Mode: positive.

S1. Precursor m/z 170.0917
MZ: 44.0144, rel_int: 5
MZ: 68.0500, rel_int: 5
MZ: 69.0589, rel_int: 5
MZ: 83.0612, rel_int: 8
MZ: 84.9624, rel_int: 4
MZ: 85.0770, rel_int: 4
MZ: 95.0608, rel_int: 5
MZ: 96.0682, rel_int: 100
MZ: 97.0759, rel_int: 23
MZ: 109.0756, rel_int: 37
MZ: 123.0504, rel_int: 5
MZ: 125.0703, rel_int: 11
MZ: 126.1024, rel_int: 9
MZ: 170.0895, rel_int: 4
Neutral formula C7H11N3O2 ([M+H]+); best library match 3-methylhistidine, SMILES Cn1cncc1CC(N)C(=O)O. The isomer 1-Methyl-L-histidine (Cn1cnc(CC(N)C(=O)O)c1) fits about as well. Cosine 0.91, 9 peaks. RT 49.3 min.
Peak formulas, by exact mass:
- 126.1024 C6H12N3+ (CO2 lost)
- 125.0703 C6H9N2O+ (CH3NO lost)
- 109.0756 C6H9N2+ (CH3NO2 lost)
- 97.0759 C5H9N2+ (C2H3NO2 lost)
- 95.0608 C5H7N2+ (C2H5NO2 lost)
- 83.0612 C4H7N2+ (C3H5NO2 lost)
- 68.0500 C4H6N+

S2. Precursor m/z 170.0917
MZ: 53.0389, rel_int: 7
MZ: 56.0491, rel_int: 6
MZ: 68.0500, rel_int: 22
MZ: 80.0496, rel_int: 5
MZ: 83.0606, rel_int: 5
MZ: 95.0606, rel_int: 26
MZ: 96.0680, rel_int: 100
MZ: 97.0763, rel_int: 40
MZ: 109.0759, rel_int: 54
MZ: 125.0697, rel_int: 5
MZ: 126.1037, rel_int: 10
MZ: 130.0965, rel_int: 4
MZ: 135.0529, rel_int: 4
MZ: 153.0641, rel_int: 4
[M+H]+, C7H11N3O2, Cn1cncc1CC(N)C(=O)O, 3-methylhistidine [level 2]. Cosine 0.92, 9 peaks. RT 49.3 min.
Peak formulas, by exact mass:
- 126.1037 C6H12N3+ (CO2 lost)
- 125.0697 C6H9N2O+ (CH3NO lost)
- 109.0759 C6H9N2+ (CH3NO2 lost)
- 97.0763 C5H9N2+ (piece *Cc1cncn1C)
- 95.0606 C5H7N2+ (piece *Cc1cncn1C)
- 83.0606 C4H7N2+ (piece *c1cncn1C)
- 68.0500 C4H6N+

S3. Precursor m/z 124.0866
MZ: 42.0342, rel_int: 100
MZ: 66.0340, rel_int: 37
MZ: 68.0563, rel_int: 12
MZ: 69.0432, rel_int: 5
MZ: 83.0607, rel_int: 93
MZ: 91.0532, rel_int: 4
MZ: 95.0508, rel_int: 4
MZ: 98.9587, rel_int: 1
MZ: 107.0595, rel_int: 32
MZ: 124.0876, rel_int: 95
Composition C6H10N3+; not identified further. Possibly formed in the source. RT 49.4 min.
Peak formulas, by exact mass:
- 124.0876 C6H10N3+ precursor
- 107.0595 C6H7N2+ (NH3 lost)
- 83.0607 C4H7N2+ (C2H3N lost)
- 66.0340 C4H4N+ (C2H6N2 lost)
- 42.0342 C2H4N+ (C4H6N2 lost)

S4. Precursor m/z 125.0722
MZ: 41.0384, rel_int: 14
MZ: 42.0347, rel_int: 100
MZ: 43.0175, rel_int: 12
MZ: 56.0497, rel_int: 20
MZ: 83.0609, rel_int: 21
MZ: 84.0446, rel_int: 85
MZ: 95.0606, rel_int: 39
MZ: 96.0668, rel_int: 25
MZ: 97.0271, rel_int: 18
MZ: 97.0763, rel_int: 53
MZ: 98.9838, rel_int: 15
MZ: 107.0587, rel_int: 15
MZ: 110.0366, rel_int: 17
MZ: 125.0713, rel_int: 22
Composition C6H9N2O+; not identified further. RT 49.4 min.
Peak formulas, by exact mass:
- 125.0713 C6H9N2O+ precursor
- 97.0763 C5H9N2+ (CO lost)
- 95.0606 C5H7N2+ (CH2O lost)
- 84.0446 C4H6NO+ (C2H3N lost)
- 83.0609 C4H7N2+ (C2H2O lost)
- 56.0497 C3H6N+ (C3H3NO lost)
- 43.0175 C2H3O+ (C4H6N2 lost)
- 42.0347 C2H4N+ (C4H5NO lost)
- 41.0384 C3H5+ (C3H4N2O lost)

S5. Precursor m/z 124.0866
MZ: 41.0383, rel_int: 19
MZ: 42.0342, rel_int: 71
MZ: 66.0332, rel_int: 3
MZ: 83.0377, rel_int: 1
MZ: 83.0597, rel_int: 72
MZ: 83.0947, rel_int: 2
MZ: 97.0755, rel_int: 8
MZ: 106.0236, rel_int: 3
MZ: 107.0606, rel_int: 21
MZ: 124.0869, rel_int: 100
Composition C6H10N3+; not identified further. Possibly formed in the source. RT 49.4 min.
Peak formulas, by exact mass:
- 124.0869 C6H10N3+ precursor
- 107.0606 C6H7N2+ (NH3 lost)
- 97.0755 C5H9N2+ (HCN lost)
- 83.0597 C4H7N2+ (C2H3N lost)
- 66.0332 C4H4N+ (C2H6N2 lost)
- 42.0342 C2H4N+ (C4H6N2 lost)
- 41.0383 C3H5+ (C3H5N3 lost)

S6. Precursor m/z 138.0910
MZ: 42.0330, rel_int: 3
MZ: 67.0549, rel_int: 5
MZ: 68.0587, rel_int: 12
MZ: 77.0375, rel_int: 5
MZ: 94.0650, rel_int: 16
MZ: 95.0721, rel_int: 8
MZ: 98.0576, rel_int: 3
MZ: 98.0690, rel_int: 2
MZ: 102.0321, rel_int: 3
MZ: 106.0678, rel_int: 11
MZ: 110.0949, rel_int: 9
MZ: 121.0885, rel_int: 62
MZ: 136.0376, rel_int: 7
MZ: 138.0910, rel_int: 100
Composition C8H12NO+; not identified further. RT 49.5 min.
Peak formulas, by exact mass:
- 138.0910 C8H12NO+ precursor
- 121.0885 C8H11N+•
- 94.0650 C6H8N+ (C2H4O lost)
- 77.0375 C6H5+ (C2H7NO lost)
- 67.0549 C5H7+ (C3H5NO lost)
- 42.0330 C2H4N+ (C6H8O lost)
Structure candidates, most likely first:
- 1-hydroxy-2,3,4-trimethylpyridin-1-ium, Cc1cc[n+](O)c(C)c1C as [M]+: 14%
- 1-hydroxy-2,3,6-trimethylpyridin-1-ium, Cc1ccc(C)[n+](O)c1C as [M]+: 11%
- 1-hydroxy-2,4,6-trimethylpyridin-1-ium, Cc1cc(C)[n+](O)c(C)c1 as [M]+: 10%
- 1-hydroxy-3,4,5-trimethylpyridin-1-ium, Cc1c[n+](O)cc(C)c1C as [M]+: 9%
- 2,4,5-trimethyl-1-oxidopyridin-1-ium, Cc1cc(C)[n+]([O-])cc1C as [M+H]+: 4%
- other: 52%

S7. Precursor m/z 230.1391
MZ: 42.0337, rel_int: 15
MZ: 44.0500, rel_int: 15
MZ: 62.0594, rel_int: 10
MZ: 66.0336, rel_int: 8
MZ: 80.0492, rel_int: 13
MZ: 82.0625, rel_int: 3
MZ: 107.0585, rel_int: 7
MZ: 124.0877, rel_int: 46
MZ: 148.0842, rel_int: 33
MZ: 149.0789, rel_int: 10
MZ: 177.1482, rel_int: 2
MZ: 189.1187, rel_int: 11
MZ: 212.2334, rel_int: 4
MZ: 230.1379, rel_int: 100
Composition C12H16N5+; not identified further. Likely class: Diazines. RT 49.6 min.
Peak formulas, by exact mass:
- 230.1379 C12H16N5+ precursor
- 124.0877 C6H10N3+
- 80.0492 C5H6N+
- 66.0336 C4H4N+
- 44.0500 C2H6N+
- 42.0337 C2H4N+

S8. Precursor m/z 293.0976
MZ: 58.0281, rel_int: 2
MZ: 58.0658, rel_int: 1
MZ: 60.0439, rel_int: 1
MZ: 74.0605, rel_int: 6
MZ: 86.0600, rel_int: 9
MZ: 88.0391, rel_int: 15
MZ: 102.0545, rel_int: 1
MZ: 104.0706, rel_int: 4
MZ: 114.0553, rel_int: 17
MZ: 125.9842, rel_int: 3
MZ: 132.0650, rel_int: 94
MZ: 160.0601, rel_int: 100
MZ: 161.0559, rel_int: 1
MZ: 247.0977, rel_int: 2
EDTA, C10H16N2O8, [M+H]+, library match (level 2). SMILES O=C(O)CN(CCN(CC(=O)O)CC(=O)O)CC(=O)O. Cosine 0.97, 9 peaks. RT 49.6 min.
Peak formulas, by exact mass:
- 160.0601 C6H10NO4+ (piece *CCN(CC(=O)O)CC(=O)O)
- 132.0650 C5H10NO3+
- 114.0553 C5H8NO2+
- 104.0706 C4H10NO2+
- 102.0545 C4H8NO2+
- 88.0391 C3H6NO2+
- 86.0600 C4H8NO+
- 74.0605 C3H8NO+
- 60.0439 C2H6NO+

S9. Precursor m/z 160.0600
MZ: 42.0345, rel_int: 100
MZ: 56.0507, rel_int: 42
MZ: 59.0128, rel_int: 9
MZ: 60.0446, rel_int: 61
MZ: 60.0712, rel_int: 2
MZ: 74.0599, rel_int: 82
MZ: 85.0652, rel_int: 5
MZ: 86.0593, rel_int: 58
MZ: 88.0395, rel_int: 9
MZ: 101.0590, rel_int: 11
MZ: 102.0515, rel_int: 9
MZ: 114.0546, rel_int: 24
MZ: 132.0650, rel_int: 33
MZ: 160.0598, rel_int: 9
Composition C6H10NO4+; not identified further. Likely class: Carboxylic acids and derivatives. RT 49.7 min.
Peak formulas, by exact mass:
- 160.0598 C6H10NO4+ precursor
- 132.0650 C5H10NO3+ (CO lost)
- 114.0546 C5H8NO2+ (CH2O2 lost)
- 101.0590 C5H9O2+ (CHNO2 lost)
- 88.0395 C3H6NO2+ (C3H4O2 lost)
- 86.0593 C4H8NO+ (C2H2O3 lost)
- 85.0652 C5H9O+ (CHNO3 lost)
- 74.0599 C3H8NO+ (C3H2O3 lost)
- 60.0446 C2H6NO+
- 59.0128 C2H3O2+
- 56.0507 C3H6N+
- 42.0345 C2H4N+

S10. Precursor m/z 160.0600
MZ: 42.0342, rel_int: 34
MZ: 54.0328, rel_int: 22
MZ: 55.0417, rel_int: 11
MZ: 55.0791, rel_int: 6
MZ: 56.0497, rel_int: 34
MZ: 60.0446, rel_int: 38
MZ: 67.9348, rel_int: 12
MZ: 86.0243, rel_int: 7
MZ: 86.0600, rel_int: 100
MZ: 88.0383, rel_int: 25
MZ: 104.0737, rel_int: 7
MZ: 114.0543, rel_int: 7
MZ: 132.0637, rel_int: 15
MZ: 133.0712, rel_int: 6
Likely formula C6H9NO4 ([M+H]+, ion C6H10NO4+). Likely class: Carboxylic acids and derivatives. RT 49.7 min.
Peak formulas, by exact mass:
- 114.0543 C5H8NO2+ (CH2O2 lost)
- 88.0383 C3H6NO2+ (C3H4O2 lost)
- 86.0600 C4H8NO+ (C2H2O3 lost)
- 86.0243 C3H4NO2+ (C3H6O2 lost)
- 60.0446 C2H6NO+
- 56.0497 C3H6N+
- 54.0328 C3H4N+
- 42.0342 C2H4N+
Structure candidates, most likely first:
- 2-(2-oxomorpholin-4-yl)acetic acid, O=C(O)CN1CCOC(=O)C1 as [M+H]+: 16%
- N-(2-hydroxyethyl)iminodiacetic acid, O=C(O)CN(CCO)CC(=O)O as [M+H-H2O]+: 16%
- 4-(2-hydroxyethyl)morpholine-2,5-dione, O=C1CN(CCO)C(=O)CO1 as [M+H]+: 7%
- other: 61%

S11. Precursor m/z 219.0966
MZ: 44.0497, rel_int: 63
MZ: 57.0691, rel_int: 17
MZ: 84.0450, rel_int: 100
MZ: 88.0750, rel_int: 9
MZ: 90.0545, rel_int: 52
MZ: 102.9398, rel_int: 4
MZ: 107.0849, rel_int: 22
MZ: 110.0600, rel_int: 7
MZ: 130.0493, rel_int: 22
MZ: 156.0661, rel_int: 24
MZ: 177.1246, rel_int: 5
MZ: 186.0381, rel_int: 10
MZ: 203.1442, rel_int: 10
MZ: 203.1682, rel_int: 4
C8H14N2O5, [M+H]+: Gamma-Glutamylalanine or an isomer (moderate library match). CC(NC(=O)CCC(N)C(=O)O)C(=O)O. Belongs to Carboxylic acids and derivatives. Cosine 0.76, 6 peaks. RT 49.8 min.
Peak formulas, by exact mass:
- 156.0661 C7H10NO3+ (CH5NO2 lost)
- 130.0493 C5H8NO3+ (C3H7NO2 lost)
- 110.0600 C6H8NO+
- 90.0545 C3H8NO2+
- 84.0450 C4H6NO+
- 44.0497 C2H6N+

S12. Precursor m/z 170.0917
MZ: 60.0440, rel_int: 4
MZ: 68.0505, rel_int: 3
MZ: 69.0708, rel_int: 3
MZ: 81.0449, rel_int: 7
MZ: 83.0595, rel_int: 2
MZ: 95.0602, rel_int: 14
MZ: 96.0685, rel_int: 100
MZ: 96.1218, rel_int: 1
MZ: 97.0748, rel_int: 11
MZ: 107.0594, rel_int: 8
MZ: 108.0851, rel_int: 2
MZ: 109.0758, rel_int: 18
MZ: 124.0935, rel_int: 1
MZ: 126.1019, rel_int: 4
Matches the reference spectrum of 3-methylhistidine. Formula C7H11N3O2, ion [M+H]+, structure O=C(O)C(N)Cc1cncn1C. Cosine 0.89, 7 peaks. RT 49.9 min.
Peak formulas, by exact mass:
- 126.1019 C6H12N3+ (CO2 lost)
- 109.0758 C6H9N2+ (CH3NO2 lost)
- 95.0602 C5H7N2+ (piece *Cc1cncn1C)
- 83.0595 C4H7N2+ (piece *c1cncn1C)
- 68.0505 C4H6N+

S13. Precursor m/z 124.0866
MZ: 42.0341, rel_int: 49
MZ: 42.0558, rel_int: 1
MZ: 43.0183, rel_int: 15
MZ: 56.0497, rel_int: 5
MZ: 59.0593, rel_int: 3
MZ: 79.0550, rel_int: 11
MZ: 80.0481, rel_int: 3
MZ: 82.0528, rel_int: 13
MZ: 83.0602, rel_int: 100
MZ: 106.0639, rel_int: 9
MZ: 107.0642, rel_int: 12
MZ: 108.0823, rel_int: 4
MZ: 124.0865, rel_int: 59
Composition C6H10N3+; not identified further. Possibly formed in the source. RT 49.9 min.
Peak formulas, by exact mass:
- 124.0865 C6H10N3+ precursor
- 83.0602 C4H7N2+ (C2H3N lost)
- 56.0497 C3H6N+ (C3H4N2 lost)
- 42.0341 C2H4N+ (C4H6N2 lost)

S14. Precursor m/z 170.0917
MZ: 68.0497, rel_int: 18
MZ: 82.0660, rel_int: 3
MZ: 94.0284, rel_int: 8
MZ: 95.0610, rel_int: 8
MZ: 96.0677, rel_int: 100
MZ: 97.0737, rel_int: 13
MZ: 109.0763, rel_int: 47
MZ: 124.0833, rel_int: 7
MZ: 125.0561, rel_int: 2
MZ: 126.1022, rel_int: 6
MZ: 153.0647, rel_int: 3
Likely formula C7H11N3O2 ([M+H]+, ion C7H12N3O2+). Likely class: Carboxylic acids and derivatives. RT 49.9 min.
Peak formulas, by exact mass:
- 126.1022 C6H12N3+ (CO2 lost)
- 109.0763 C6H9N2+ (CH3NO2 lost)
- 95.0610 C5H7N2+ (C2H5NO2 lost)
- 94.0284 C5H4NO+ (C2H8N2O lost)
- 68.0497 C4H6N+
Structure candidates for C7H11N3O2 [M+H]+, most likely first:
- 3-methylhistidine, Cn1cncc1CC(N)C(=O)O: 28%
- 1-Methyl-L-histidine, Cn1cnc(CC(N)C(=O)O)c1: 19%
- other: 53%

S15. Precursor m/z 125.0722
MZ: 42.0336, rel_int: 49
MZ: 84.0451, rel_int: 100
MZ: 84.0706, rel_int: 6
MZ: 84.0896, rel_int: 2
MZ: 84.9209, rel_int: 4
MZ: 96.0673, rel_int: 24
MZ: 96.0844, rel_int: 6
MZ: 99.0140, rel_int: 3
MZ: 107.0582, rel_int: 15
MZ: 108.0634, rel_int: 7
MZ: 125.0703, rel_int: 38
Composition C6H9N2O+; not identified further. RT 49.9 min.
Peak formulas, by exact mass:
- 125.0703 C6H9N2O+ precursor
- 84.0451 C4H6NO+ (C2H3N lost)
- 42.0336 C2H4N+ (C4H5NO lost)

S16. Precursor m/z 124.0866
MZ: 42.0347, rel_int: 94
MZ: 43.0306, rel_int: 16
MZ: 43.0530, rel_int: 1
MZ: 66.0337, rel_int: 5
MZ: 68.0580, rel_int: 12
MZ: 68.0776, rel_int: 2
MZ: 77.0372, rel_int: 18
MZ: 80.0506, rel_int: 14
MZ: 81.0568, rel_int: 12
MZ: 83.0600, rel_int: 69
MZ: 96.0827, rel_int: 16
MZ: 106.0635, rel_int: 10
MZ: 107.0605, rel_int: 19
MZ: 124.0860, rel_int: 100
Composition C6H10N3+; not identified further. RT 49.9 min.
Peak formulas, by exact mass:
- 124.0860 C6H10N3+ precursor
- 107.0605 C6H7N2+ (NH3 lost)
- 83.0600 C4H7N2+ (C2H3N lost)
- 80.0506 C5H6N+ (CH4N2 lost)
- 66.0337 C4H4N+ (C2H6N2 lost)
- 42.0347 C2H4N+ (C4H6N2 lost)

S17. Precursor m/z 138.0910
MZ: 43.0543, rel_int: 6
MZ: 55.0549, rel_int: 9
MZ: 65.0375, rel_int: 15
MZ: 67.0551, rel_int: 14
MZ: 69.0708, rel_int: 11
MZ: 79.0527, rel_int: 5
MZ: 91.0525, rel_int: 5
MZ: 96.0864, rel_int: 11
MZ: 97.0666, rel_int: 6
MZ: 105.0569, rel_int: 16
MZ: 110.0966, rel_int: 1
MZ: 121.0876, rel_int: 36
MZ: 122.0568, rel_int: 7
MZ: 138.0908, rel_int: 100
Composition C8H12NO+; not identified further. RT 50.1 min.
Peak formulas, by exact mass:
- 138.0908 C8H12NO+ precursor
- 121.0876 C8H11N+•
- 105.0569 C7H7N+•
- 69.0708 C5H9+ (C3H3NO lost)
- 67.0551 C5H7+ (C3H5NO lost)
- 65.0375 C5H5+ (C3H7NO lost)
- 55.0549 C4H7+ (C4H5NO lost)
- 43.0543 C3H7+ (C5H5NO lost)
Structure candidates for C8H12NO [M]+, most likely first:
- 1-hydroxy-2,4,6-trimethylpyridin-1-ium, Cc1cc(C)[n+](O)c(C)c1: 16%
- 1-hydroxy-2,3,6-trimethylpyridin-1-ium, Cc1ccc(C)[n+](O)c1C: 13%
- other: 71%

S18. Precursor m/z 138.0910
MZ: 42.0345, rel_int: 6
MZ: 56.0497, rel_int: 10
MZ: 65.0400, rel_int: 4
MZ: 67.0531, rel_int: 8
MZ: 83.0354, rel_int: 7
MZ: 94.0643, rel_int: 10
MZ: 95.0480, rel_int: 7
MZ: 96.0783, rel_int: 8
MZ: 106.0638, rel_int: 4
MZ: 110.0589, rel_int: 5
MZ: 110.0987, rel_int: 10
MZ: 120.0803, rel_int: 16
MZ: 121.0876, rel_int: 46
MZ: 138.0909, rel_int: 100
Composition C8H12NO+; not identified further. RT 50.1 min.
Peak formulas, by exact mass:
- 138.0909 C8H12NO+ precursor
- 121.0876 C8H11N+•
- 120.0803 C8H10N+ (H2O lost)
- 110.0589 C6H8NO+ (C2H4 lost)
- 106.0638 C7H8N+ (CH4O lost)
- 95.0480 C6H7O+ (C2H5N lost)
- 94.0643 C6H8N+ (C2H4O lost)
- 67.0531 C5H7+ (C3H5NO lost)
- 56.0497 C3H6N+ (C5H6O lost)
- 42.0345 C2H4N+ (C6H8O lost)
Structure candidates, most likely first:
- 2,4,6-Trimethylpyridine 1-oxide, Cc1cc(C)[n+]([O-])c(C)c1 as [M+H]+: 4%
- 1-hydroxy-2,4,5-trimethylpyridin-1-ium, Cc1cc(C)[n+](O)cc1C as [M]+: 4%
- 1-hydroxy-2,3,6-trimethylpyridin-1-ium, Cc1ccc(C)[n+](O)c1C as [M]+: 4%
- other: 88%

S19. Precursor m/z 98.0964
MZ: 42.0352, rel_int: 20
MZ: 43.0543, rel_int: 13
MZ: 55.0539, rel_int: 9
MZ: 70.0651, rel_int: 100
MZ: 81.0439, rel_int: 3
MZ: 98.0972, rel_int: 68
Composition C6H12N+; not identified further. RT 50.2 min.
Peak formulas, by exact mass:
- 98.0972 C6H12N+ precursor
- 70.0651 C4H8N+ (C2H4 lost)
- 55.0539 C4H7+ (C2H5N lost)
- 43.0543 C3H7+ (C3H5N lost)

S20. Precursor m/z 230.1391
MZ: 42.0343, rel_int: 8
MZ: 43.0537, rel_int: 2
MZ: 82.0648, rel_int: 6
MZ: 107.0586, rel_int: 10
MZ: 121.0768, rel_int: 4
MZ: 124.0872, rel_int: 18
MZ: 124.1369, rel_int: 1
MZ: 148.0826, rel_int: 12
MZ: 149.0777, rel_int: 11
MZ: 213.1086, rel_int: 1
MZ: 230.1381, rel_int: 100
Composition C12H16N5+; not identified further. Likely class: Diazines. RT 50.2 min.
Peak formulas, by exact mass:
- 230.1381 C12H16N5+ precursor
- 124.0872 C6H10N3+
- 121.0768 C7H9N2+
- 82.0648 C5H8N+
- 43.0537 C3H7+
- 42.0343 C2H4N+

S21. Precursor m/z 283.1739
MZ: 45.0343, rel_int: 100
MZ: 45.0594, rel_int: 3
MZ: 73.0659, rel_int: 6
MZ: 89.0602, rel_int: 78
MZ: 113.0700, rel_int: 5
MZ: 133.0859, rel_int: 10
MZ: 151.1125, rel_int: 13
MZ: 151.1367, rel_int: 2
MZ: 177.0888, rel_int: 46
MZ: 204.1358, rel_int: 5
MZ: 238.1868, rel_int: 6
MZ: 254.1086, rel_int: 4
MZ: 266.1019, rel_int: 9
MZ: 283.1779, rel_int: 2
Best structure, with high confidence: Hexaethylene glycol, OCCOCCOCCOCCOCCOCCO (C12H26O7, [M+H]+). Likely class: Organooxygen compounds. RT 50.2 min.
Peak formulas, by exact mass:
- 283.1779 C12H27O7+ precursor
- 151.1125 C10H15O+
- 133.0859 C6H13O3+ (piece *CCOCCOCCO)
- 89.0602 C4H9O2+ (piece *CCOCCO)
- 73.0659 C4H9O+
- 45.0343 C2H5O+
Structure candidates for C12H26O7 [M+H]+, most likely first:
- Hexaethylene glycol, OCCOCCOCCOCCOCCOCCO: 94%
- other: 6%

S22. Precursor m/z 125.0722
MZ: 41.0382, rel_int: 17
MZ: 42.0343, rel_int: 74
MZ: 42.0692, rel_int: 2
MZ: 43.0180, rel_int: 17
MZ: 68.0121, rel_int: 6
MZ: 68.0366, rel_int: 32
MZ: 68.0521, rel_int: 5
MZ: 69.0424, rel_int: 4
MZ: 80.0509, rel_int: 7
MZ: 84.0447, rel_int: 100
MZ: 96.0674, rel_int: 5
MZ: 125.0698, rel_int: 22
Composition C6H9N2O+; not identified further. RT 50.3 min.
Peak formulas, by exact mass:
- 125.0698 C6H9N2O+ precursor
- 84.0447 C4H6NO+ (C2H3N lost)
- 68.0121 C3H2NO+ (C3H7N lost)
- 43.0180 C2H3O+ (C4H6N2 lost)
- 42.0343 C2H4N+ (C4H5NO lost)
- 41.0382 C3H5+ (C3H4N2O lost)

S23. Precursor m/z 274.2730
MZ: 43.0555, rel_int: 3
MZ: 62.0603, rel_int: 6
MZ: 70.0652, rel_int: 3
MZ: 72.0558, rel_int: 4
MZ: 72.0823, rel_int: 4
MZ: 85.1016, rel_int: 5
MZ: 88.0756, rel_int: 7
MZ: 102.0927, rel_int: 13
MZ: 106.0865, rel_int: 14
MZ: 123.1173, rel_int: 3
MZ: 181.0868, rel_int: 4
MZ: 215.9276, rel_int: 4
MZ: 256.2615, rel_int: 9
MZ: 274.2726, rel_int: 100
Composition C16H36NO2+; not identified further. Likely class: Fatty Acyls. RT 50.3 min.
Peak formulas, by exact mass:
- 274.2726 C16H36NO2+ precursor
- 256.2615 C16H34NO+ (H2O lost)
- 123.1173 C9H15+
- 85.1016 C6H13+

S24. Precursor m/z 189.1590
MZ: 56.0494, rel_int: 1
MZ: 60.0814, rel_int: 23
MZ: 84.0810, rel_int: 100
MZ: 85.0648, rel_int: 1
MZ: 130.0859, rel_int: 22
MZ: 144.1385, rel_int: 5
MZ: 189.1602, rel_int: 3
Level 2: Nepsilon,nepsilon,nepsilon-trimethyllysine | C9H20N2O2 | [M+H]+ | C[N+](C)(C)CCCCC(N)C(=O)[O-]. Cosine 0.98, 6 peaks. RT 50.3 min.
Peak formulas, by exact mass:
- 189.1602 C9H21N2O2+ precursor
- 144.1385 C8H18NO+ (CH3NO lost)
- 130.0859 C6H12NO2+ (C3H9N lost)
- 85.0648 C5H9O+
- 84.0810 C5H10N+
- 60.0814 C3H10N+ protonated trimethylamine
- 56.0494 C3H6N+

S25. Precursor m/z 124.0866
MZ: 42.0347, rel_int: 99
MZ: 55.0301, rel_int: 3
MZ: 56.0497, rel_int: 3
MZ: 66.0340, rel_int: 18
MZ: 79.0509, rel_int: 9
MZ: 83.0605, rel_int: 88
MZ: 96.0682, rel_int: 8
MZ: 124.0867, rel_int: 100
Composition C6H10N3+; not identified further. RT 50.5 min.
Peak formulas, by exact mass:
- 124.0867 C6H10N3+ precursor
- 83.0605 C4H7N2+ (C2H3N lost)
- 66.0340 C4H4N+ (C2H6N2 lost)
- 42.0347 C2H4N+ (C4H6N2 lost)

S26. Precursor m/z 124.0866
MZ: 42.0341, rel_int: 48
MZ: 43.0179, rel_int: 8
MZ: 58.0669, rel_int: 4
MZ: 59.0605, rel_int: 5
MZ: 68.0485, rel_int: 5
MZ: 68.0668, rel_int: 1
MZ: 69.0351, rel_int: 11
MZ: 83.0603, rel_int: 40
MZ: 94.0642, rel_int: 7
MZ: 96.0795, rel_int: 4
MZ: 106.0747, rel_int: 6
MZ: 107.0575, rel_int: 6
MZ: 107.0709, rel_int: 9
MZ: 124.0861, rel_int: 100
Composition C6H10N3+; not identified further. RT 50.5 min.
Peak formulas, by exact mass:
- 124.0861 C6H10N3+ precursor
- 83.0603 C4H7N2+ (C2H3N lost)
- 68.0485 C4H6N+ (C2H4N2 lost)
- 59.0605 C2H7N2+ (C4H3N lost)
- 42.0341 C2H4N+ (C4H6N2 lost)

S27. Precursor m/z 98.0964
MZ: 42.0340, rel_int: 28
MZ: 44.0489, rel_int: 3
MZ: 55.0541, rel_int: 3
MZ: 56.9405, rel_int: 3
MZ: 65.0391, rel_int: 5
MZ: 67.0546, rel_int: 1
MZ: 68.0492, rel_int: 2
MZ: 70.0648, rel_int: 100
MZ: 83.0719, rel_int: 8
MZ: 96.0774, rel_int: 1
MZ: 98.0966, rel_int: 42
Composition C6H12N+; not identified further. RT 50.7 min.
Peak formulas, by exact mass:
- 98.0966 C6H12N+ precursor
- 70.0648 C4H8N+ (C2H4 lost)
- 42.0340 C2H4N+ (C4H8 lost)
Structure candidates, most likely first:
- 1-methylpiperidin-3-ol, CN1CCCC(O)C1 as [M+H-H2O]+: 10%
- 1-methyl-1-azoniabicyclo[3.1.0]hexane, C[N+]12CCCC1C2 as [M]+: 5%
- 1-ethyl-3,4-dihydro-2H-pyrrol-1-ium, CC[N+]1=CCCC1 as [M]+: 3%
- other: 82%

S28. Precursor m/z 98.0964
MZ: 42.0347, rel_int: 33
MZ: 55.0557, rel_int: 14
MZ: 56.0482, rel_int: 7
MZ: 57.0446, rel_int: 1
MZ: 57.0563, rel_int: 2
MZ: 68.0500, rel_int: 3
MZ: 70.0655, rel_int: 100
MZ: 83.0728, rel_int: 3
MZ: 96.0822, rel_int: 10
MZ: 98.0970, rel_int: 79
Composition C6H12N+; not identified further. RT 50.8 min.
Peak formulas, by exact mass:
- 98.0970 C6H12N+ precursor
- 70.0655 C4H8N+ (C2H4 lost)
- 56.0482 C3H6N+ (C3H6 lost)
- 42.0347 C2H4N+ (C4H8 lost)
Structure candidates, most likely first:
- 1-methylpiperidin-3-ol, CN1CCCC(O)C1 as [M+H-H2O]+: 10%
- 1-methyl-1-azoniabicyclo[3.1.0]hexane, C[N+]12CCCC1C2 as [M]+: 5%
- 1-ethyl-3,4-dihydro-2H-pyrrol-1-ium, CC[N+]1=CCCC1 as [M]+: 3%
- other: 82%

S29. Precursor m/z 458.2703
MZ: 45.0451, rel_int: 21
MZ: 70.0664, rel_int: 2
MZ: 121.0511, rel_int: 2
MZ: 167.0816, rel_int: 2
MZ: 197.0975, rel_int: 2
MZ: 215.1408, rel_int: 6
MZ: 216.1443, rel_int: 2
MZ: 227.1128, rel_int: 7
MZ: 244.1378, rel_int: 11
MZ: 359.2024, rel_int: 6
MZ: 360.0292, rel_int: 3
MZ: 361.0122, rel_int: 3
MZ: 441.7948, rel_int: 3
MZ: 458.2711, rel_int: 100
Likely formula C19H35N7O6 ([M+H]+, ion C19H36N7O6+). RT 50.8 min.
Peak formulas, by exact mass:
- 458.2711 C19H36N7O6+ precursor
- 359.2024 C14H27N6O5+ (C5H9NO lost)
- 227.1128 C9H15N4O3+
- 215.1408 C13H17N3+•
- 197.0975 C14H13O+
- 167.0816 C8H11N2O2+
- 121.0511 C5H5N4+
Structure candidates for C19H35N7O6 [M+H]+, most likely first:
- CC(C)C(NC(=O)C1CCCN1C(=O)C(CCCNC(=N)N)NC(=O)C(N)CO)C(=O)O (in silico): 16%
- other: 84%

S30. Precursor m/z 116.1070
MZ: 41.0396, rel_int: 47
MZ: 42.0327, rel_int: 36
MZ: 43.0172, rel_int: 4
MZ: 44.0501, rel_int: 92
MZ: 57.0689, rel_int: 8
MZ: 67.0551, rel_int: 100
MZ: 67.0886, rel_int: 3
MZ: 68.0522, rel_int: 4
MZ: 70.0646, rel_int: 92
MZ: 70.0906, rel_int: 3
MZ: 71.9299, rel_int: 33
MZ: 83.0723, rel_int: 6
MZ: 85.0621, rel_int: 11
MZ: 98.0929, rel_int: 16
Composition C6H14NO+; not identified further. RT 50.8 min.
Peak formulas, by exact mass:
- 70.0646 C4H8N+ (C2H6O lost)
- 67.0551 C5H7+ (CH7NO lost)
- 57.0689 C4H9+ (C2H5NO lost)
- 44.0501 C2H6N+ (C4H8O lost)
- 42.0327 C2H4N+ (C4H10O lost)
- 41.0396 C3H5+ (C3H9NO lost)

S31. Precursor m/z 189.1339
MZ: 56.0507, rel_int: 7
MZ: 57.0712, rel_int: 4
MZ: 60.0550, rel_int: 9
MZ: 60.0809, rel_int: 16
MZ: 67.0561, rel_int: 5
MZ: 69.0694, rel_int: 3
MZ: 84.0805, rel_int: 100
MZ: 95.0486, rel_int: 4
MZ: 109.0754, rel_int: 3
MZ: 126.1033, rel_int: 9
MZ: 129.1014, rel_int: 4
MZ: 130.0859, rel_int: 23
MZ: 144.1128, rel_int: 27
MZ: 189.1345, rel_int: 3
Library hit: Homoarginine; C7H16N4O2; [M+H]+; N=C(N)NCCCCC(N)C(=O)O. Compound class: Carboxylic acids and derivatives. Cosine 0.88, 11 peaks. RT 50.9 min.
Peak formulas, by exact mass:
- 189.1345 C7H17N4O2+ precursor
- 144.1128 C6H14N3O+ (CH3NO lost)
- 130.0859 C6H12NO2+ (piece *CCCCC(N)C(=O)O)
- 126.1033 C6H12N3+ (CH5NO2 lost)
- 84.0805 C5H10N+
- 69.0694 C5H9+
- 56.0507 C3H6N+

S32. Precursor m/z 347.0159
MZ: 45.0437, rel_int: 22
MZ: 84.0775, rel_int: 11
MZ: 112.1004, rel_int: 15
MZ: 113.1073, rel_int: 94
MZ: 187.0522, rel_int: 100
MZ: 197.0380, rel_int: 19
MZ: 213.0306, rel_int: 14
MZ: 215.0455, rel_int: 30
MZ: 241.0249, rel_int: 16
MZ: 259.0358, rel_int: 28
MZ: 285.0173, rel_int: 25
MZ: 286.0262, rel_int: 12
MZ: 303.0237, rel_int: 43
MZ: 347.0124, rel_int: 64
Not annotated. RT 50.9 min.

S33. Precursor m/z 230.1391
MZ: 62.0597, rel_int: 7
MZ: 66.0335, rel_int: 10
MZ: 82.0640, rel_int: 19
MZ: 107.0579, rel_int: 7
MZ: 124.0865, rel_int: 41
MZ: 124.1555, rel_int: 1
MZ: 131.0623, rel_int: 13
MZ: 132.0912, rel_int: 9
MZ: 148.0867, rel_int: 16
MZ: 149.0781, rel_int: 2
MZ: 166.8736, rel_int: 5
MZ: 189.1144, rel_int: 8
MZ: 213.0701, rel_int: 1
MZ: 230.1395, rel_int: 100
Composition C12H16N5+; not identified further. Likely class: Diazines. RT 50.9 min.
Peak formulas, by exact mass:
- 230.1395 C12H16N5+ precursor
- 189.1144 C10H13N4+ (C2H3N lost)
- 148.0867 C8H10N3+ (C4H6N2 lost)
- 124.0865 C6H10N3+
- 82.0640 C5H8N+
- 66.0335 C4H4N+

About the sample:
Source: Homo sapiens
Acquired on: 6545 Q-TOF LC/MS
Study: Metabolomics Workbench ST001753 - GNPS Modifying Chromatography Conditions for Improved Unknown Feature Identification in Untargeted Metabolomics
